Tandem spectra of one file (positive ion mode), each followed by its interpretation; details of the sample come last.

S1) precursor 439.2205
(114.1040 6)
(119.0498 2)
(147.0439 100) <C9H7O2+>
(148.0451 8)
(218.1178 5) <C13H16NO2+>
(260.1407 8)
(277.1653 19) <C14H21N4O2+>
(439.2192 39) <C20H31N4O7+ (precursor)>
Annotation: Ion C20H31N4O7+, likely [M+H]+ of C20H30N4O7; structure open. Likely class: Organooxygen compounds. Eluted at 1.0 min.
Structure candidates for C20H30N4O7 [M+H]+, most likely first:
  0.21 N=C(N)NCCCCNC(=O)C=Cc1ccc(OC2OC(CO)C(O)C(O)C2O)cc1 (in silico)
  0.79 other

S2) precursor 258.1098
(86.0973 21) <C5H12N+>
(98.9844 10) <H4O4P+>
(104.1069 52) <C5H14NO+ choline>
(105.1111 4)
(124.9999 100) <C2H6O4P+>
(140.0650 2)
(143.0117 3)
(166.0635 7) <C5H13NO3P+>
(184.0733 67)
(185.0762 3)
(258.1086 7) <C8H21NO6P+ (precursor)>
Annotation: Neutral formula C8H20NO6P ([M+H]+); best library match Glycero-3-phosphocholine, SMILES C[N+](C)(C)CCOP(=O)([O-])OCC(O)CO. Class: Glycerophospholipids. Eluted at 0.2 min.

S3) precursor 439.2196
(114.1007 4)
(119.0497 3)
(131.1314 3)
(147.0435 100) <C9H7O2+>
(148.0470 11)
(218.1182 5) <C13H16NO2+>
(260.1391 6) <C14H18N3O2+>
(277.1658 10) <C14H21N4O2+>
(439.2185 32) <C20H31N4O7+ (precursor)>
Annotation: Ion C20H31N4O7+, likely [M+H]+ of C20H30N4O7; structure open. Likely class: Organooxygen compounds. Eluted at 0.9 min.
Structure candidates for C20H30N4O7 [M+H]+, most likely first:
  0.21 N=C(N)NCCCCNC(=O)C=Cc1ccc(OC2OC(CO)C(O)C(O)C2O)cc1 (in silico)
  0.79 other

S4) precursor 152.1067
(77.0390 12) <C6H5+ phenyl>
(91.0546 31) <C7H7+ benzyl/tropylium>
(92.0545 5)
(93.0701 23) <C7H9+>
(94.0732 3)
(95.0490 24) <C6H7O+>
(96.0541 3)
(102.0457 5)
(103.0541 87) <C8H7+>
(104.0583 7)
(105.0444 71)
(106.0451 4)
(107.0486 6)
(109.0501 3)
(120.0436 4)
(121.0643 100) <C8H9O+>
(122.0675 8)
(134.0603 5)
(135.0279 5)
(135.0693 7)
(150.0756 4)
Annotation: Level 2: N-Methyltyramine | C9H13NO | [M+H]+ | c1cc(CCNC)ccc1O. Compound class: Benzene and substituted derivatives. Eluted at 0.3 min.

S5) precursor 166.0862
(77.0392 2)
(79.0552 4)
(91.0556 7)
(93.0691 5) <C7H9+>
(95.0503 6)
(103.0539 78) <C8H7+>
(104.0588 7)
(105.0443 13)
(107.0497 3)
(120.0809 100) <C8H10N+ phenylalanine immonium>
(121.0839 11)
Annotation: Phenylalanine, C9H11NO2, [M+H]+, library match (level 2). SMILES NC(Cc1ccccc1)C(=O)O. Class: Carboxylic acids and derivatives. Eluted at 0.5 min.

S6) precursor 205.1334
(58.0681 3)
(115.0540 13) <C9H7+>
(117.0577 5)
(130.0646 3)
(131.0716 3)
(132.0807 18) <C9H10N+>
(133.0548 4)
(142.0646 5) <C10H8N+>
(143.0711 6)
(159.0670 10)
(160.0754 100) <C10H10NO+>
(161.0788 6)
(177.0657 4)
(192.0915 3)
Annotation: Level 3: C12H16N2O | [M+H]+ | Bufotenine or isomer | c12ccc(O)cc1c(CCN(C)C)c[nH]2 The spectrum does not separate it from Psilocin (CN(C)CCc1c[nH]c2cccc(O)c12). Belongs to Indoles and derivatives. Eluted at 0.4 min.

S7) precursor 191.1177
(105.0698 4) <C8H9+>
(115.0547 21) <C9H7+>
(117.0574 8)
(130.0646 5) <C9H8N+>
(131.0697 4)
(132.0814 17) <C9H10N+>
(133.0614 8)
(142.0676 7)
(143.0713 8)
(148.0741 13)
(149.0755 3)
(159.0670 6)
(160.0749 100) <C10H10NO+>
(161.0803 7)
Annotation: Level 3: related to the [M+H]+ ion of N-Methyltryptamine, CNCCc1c[nH]c2ccccc12, with +O (+15.9949 Da). Likely C11H14N2O, observed as [M+H]+. Most simply an extra oxygen (hydroxylated or oxidized form), position undetermined. The formula is firmer than the structure. Eluted at 0.5 min.

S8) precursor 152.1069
(77.0394 19) <C6H5+ phenyl>
(78.0453 2)
(91.0545 35) <C7H7+ benzyl/tropylium>
(92.0582 3)
(93.0702 19) <C7H9+>
(94.0418 2)
(95.0492 29) <C6H7O+>
(102.0471 2)
(103.0544 85) <C8H7+>
(104.0574 7)
(105.0446 64)
(106.0488 4)
(121.0648 100) <C8H9O+>
(122.0677 10)
Annotation: C9H13NO, seen as [M+H]+. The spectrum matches N-Methyltyramine, CNCCc1ccc(O)cc1 (MSI level 2). Compound class: Benzene and substituted derivatives. Eluted at 0.4 min.

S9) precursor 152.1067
(77.0390 18) <C6H5+ phenyl>
(91.0545 37) <C7H7+ benzyl/tropylium>
(92.0583 3)
(93.0700 23) <C7H9+>
(94.0744 2)
(95.0491 29) <C6H7O+>
(103.0544 83) <C8H7+>
(104.0571 7)
(105.0442 66)
(106.0492 6)
(107.0500 6)
(121.0644 100) <C8H9O+>
(122.0677 9)
(134.0602 2)
(135.0675 6)
(150.0771 3)
Annotation: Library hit: N-Methyltyramine; C9H13NO; [M+H]+; CNCCc1ccc(O)cc1. (Benzene and substituted derivatives). Eluted at 0.3 min.

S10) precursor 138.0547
(78.0345 6) <C5H4N+>
(79.0410 7) <C5H5N+•>
(92.0500 31) <C6H6N+>
(93.0583 11)
(94.0654 42) <C6H8N+>
(95.0672 5)
(96.0455 9)
(105.0460 4)
(110.0603 26) <C6H8NO+>
(119.0358 12) <C7H5NO+•>
(136.0628 5)
(138.0546 100) <C7H8NO2+ (precursor)>
Annotation: The ion is C7H8NO2+. Likely class: Pyridines and derivatives. Eluted at 0.3 min.

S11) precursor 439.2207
(114.1009 4)
(119.0512 4)
(131.1297 3)
(147.0434 100) <C9H7O2+>
(148.0466 4)
(218.1202 10)
(260.1363 5)
(277.1646 14)
(422.1995 3)
(439.2191 41) <C20H31N4O7+ (precursor)>
Annotation: Ion C20H31N4O7+, likely [M+H]+ of C20H30N4O7; structure open. Eluted at 0.8 min.
Structure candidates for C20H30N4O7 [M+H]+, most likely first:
  0.20 N=C(N)NCCCCNC(=O)C=Cc1ccc(OC2OC(CO)C(O)C(O)C2O)cc1 (in silico)
  0.80 other

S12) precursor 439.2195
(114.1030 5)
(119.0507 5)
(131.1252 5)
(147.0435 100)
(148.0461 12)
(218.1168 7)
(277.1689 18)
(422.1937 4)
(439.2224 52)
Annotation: No annotation. Eluted at 0.8 min.

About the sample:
Source given for the study: food metagenome
Acquired on: maXis
Study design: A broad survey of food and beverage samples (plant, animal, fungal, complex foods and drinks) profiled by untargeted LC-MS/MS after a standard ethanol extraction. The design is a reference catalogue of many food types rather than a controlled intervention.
Extract: ethanol-water (19:1)
Material: Mixed_seeds
Setting: solid material, frozen
Method: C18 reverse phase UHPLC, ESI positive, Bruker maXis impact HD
Food category: food_source_plant
Data set: GFOP - Food - Beverage - Data set 1
Keywords: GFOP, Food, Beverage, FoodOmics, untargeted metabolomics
